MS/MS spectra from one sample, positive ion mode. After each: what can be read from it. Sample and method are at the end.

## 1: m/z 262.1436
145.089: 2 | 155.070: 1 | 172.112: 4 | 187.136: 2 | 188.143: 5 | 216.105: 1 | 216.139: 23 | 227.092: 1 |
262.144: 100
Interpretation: Likely formula C15H19NO3 ([M+H]+, ion C15H20NO3+). Confidence 0.89. Eluted at 2.0 min.
Peaks: 172.112 C12H14N+ loss of C3H6O3; 188.143 C13H18N+ loss of C2H2O3; 216.139 C14H18NO+ loss of CH2O2; 262.144 C15H20NO3+ precursor

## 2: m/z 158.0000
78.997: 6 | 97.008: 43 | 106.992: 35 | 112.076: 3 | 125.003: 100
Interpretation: Not annotated. Eluted at 2.0 min.

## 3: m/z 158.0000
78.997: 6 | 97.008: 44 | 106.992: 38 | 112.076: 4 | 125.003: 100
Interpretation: No confident match or formula. Eluted at 2.3 min.

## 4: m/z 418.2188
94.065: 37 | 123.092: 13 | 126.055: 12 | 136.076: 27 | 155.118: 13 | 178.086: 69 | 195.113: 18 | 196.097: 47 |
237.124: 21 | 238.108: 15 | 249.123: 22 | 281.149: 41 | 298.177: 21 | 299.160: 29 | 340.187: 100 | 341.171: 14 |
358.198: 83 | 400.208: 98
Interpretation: Likely formula C18H31N3O8 ([M+H]+, ion C18H32N3O8+). Confidence 0.79. Eluted at 2.4 min.
Peaks: 94.065 C6H8N+; 123.092 C7H11N2+; 126.055 C6H8NO2+; 136.076 C8H10NO+; 155.118 C8H15N2O+; 178.086 C10H12NO2+; 195.113 C10H15N2O2+; 196.097 C10H14NO3+; 237.124 C12H17N2O3+ loss of C6H15NO5; 238.108 C12H16NO4+ loss of C6H16N2O4; 281.149 C14H21N2O4+ loss of C4H11NO4; 298.177 C14H24N3O4+ loss of C4H8O4; 299.160 C14H23N2O5+ loss of C4H9NO3; 340.187 C16H26N3O5+ loss of C2H6O3; 341.171 C16H25N2O6+ loss of C2H7NO2; 358.198 C16H28N3O6+ loss of C2H4O2; 400.208 C18H30N3O7+ loss of H2O

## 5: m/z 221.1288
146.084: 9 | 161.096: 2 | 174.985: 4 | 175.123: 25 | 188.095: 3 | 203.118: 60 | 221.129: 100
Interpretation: Likely formula C12H16N2O2 ([M+H]+, ion C12H17N2O2+). Confidence 0.87. Eluted at 2.4 min.
Peaks: 146.084 C9H10N2+•; 175.123 C11H15N2+ loss of CH2O2; 203.118 C12H15N2O+ loss of H2O; 221.129 C12H17N2O2+ precursor

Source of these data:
Sample origin: Pseudo-nitzschia multiseries
Acquired on: Q-Exactive
Study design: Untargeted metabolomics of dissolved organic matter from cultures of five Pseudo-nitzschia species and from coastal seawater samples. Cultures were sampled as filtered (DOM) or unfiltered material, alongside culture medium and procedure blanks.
Material: culture dissolved organic matter
Extract: filtered (DOM)
Title: Pseudonitzschia Metabolomes
Tags: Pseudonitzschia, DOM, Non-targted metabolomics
